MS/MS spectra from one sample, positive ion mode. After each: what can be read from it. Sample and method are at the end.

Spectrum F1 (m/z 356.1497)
278.1181; 100 = C18H16NO2+ (loss of C2H6O3) / 266.1180; 38 = C17H16NO2+ (loss of C3H6O3) / 220.1126; 32 = C16H14N+ (loss of C4H8O5) / 260.1076; 31 = C18H14NO+ (loss of C2H8O4) / 236.1075; 18 = C16H14NO+ (loss of C4H8O4) /
356.1488; 17 = C20H22NO5+ (precursor) / 254.1181; 17 = C16H16NO2+ (loss of C4H6O3) / 296.1286; 16 = C18H18NO3+ (loss of C2H4O2) / 338.1392; 16 = C20H20NO4+ (loss of H2O) / 320.1287; 15 = C20H18NO3+ (loss of 2 H2O) /
279.1215; 14 / 232.1127; 12 = C17H14N+ (loss of C3H8O5) / 248.1076; 11 = C17H14NO+ (loss of C3H8O4) / 274.1230; 10 = C19H16NO+ (loss of CH6O4) / 292.1338; 10 = C19H18NO2+ (loss of CH2O2 + H2O) /
302.1183; 7 = C20H16NO2+ (loss of 3 H2O) / 294.1127; 6 = C18H16NO3+ (loss of C2H6O2) / 310.1441; 6 = C19H20NO3+ (loss of CH2O2) / 103.0392; 5 = C4H7O3+ / 308.1286; 5 = C19H18NO3+ (loss of CH4O2) /
267.1218; 4 / 290.1176; 4 = C19H16NO2+ (loss of CH6O3)
Annotation?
Composition C20H22NO5+; not identified further. Elutes at 182 s.

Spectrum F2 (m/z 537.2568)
295.1294; 100 = C14H19N2O5+ / 166.0866; 94 = C9H12NO2+ / 408.2137; 32 = C20H30N3O6+ (loss of C5H7NO3) / 120.0810; 28 = C8H10N+ / 243.1344; 20 = C11H19N2O4+ /
261.1451; 15 = C11H21N2O5+ / 232.0973; 8 = C13H14NO3+ / 278.1027; 8 = C14H16NO5+ / 296.1329; 8 / 362.2080; 8 = C19H28N3O4+ (loss of C6H9NO5) /
277.1187; 6 = C14H17N2O4+ / 225.1236; 6 = C11H17N2O3+ / 167.0898; 5 / 409.2175; 5 / 186.0917; 5 = C12H12NO+
Which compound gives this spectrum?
C25H37N4O9+; most likely C25H36N4O9 as [M+H]+. No structure assigned. Likely class: Carboxylic acids and derivatives. Elutes at 185 s.

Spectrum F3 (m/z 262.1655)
227.1281; 100 = C12H19O4+ (loss of H2O + NH3) / 245.1387; 86 = C12H21O5+ (loss of NH3) / 181.1226; 26 = C11H17O2+ (loss of CH7NO3) / 209.1175; 23 = C12H17O3+ (loss of 2 H2O + NH3) / 228.1315; 8 /
246.1420; 7 / 125.0963; 7 = C8H13O+ (loss of C4H11NO4) / 191.1069; 6 = C12H15O2+ (loss of H9NO3)
Annotation?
C12H24NO5+; most likely C12H20O5 as [M+NH4]+. No structure assigned. Elutes at 185 s.

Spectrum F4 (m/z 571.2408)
295.1294; 100 = C14H19N2O5+ / 120.0810; 97 = C8H10N+ / 166.0866; 95 = C9H12NO2+ / 277.1188; 34 = C14H17N2O4+ / 442.1981; 32 = C23H28N3O6+ (loss of C5H7NO3) /
396.1925; 12 = C22H26N3O4+ (loss of C6H9NO5) / 232.0973; 10 = C13H14NO3+ / 186.0917; 10 = C12H12NO+ / 296.1329; 9 / 278.1029; 8 = C14H16NO5+ /
259.1083; 7 = C14H15N2O3+ / 443.2013; 4 / 167.0899; 4 / 165.1026; 4 = C9H13N2O+
What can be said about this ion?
C28H35N4O9+; most likely C28H34N4O9 as [M+H]+. No structure assigned. Likely class: Carboxylic acids and derivatives. Elutes at 197 s.
Candidates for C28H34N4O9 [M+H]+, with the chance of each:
  NC(CCC(=O)NC(Cc1ccccc1)C(=O)NC(CCC(=O)NC(Cc1ccccc1)C(=O)O)C(=O)O)C(=O)O (in silico): 0.22
  not listed: 0.78

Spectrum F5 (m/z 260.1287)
260.1286; 100 = C15H18NO3+ (precursor) / 214.1230; 21 = C14H16NO+ (loss of CH2O2) / 173.0964; 17 = C12H13O+ (loss of C3H5NO2) / 197.0963; 12 = C14H13O+ (loss of CH5NO2) / 225.0914; 12 = C15H13O2+ (loss of H2O + NH3) /
216.1023; 11 = C13H14NO2+ (loss of C2H4O) / 107.0494; 9 = C7H7O+ (loss of C8H11NO2) / 133.0650; 9 = C9H9O+ (loss of C6H9NO2) / 114.0552; 8 = C5H8NO2+ (loss of C10H10O) / 243.1020; 8 = C15H15O3+ (loss of NH3) /
171.0807; 8 = C12H11O+ (loss of C3H7NO2) / 131.0493; 7 = C9H7O+ (loss of C6H11NO2) / 120.0811; 7 = C8H10N+ (loss of C7H8O3) / 166.0866; 6 = C9H12NO2+ (loss of C6H6O) / 100.0394; 5 = C4H6NO2+ (loss of C11H12O) /
170.0968; 5 = C12H12N+ (loss of C3H6O3) / 145.0651; 4 = C10H9O+ (loss of C5H9NO2) / 217.1058; 4 / 242.1177; 4 = C15H16NO2+ (loss of H2O) / 215.1070; 4 = C14H15O2+ (loss of CH3NO) /
140.0708; 3 = C7H10NO2+ (loss of C8H8O) / 128.0708; 3 = C6H10NO2+ (loss of C9H8O) / 183.0807; 3 = C13H11O+ (loss of C2H7NO2) / 190.9873; 2 / 180.0657; 2 = C9H10NO3+ (loss of C6H8) /
179.0858; 2 = C14H11+ (loss of CH7NO3) / 232.1333; 2 = C14H18NO2+ (loss of CO) / 137.0963; 2 = C9H13O+ (loss of C6H5NO2) / 105.0701; 2 = C8H9+ (loss of C7H9NO3) / 169.1015; 2 = C13H13+ (loss of C2H5NO3) /
123.0805; 2 = C8H11O+ (loss of C7H7NO2) / 165.0913; 2 = C10H13O2+ (loss of C5H5NO) / 178.0864; 2 = C10H12NO2+ (loss of C5H6O) / 154.0864; 2 = C8H12NO2+ (loss of C7H6O) / 187.1122; 2 = C13H15O+ (loss of C2H3NO2) /
213.1028; 2
What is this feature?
Composition C15H18NO3+; not identified further. Elutes at 201 s.

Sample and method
Sample origin: Streptomyces sp.
Acquired on: Q Exactive
Preparation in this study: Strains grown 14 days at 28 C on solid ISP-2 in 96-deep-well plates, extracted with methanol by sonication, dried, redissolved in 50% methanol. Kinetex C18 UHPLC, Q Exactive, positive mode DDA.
Material: culture extract
Extract: methanol
Time: 14 days
Medium: ISP-2 agar
Method: C18 reversed phase, positive mode DDA, Q Exactive
Project: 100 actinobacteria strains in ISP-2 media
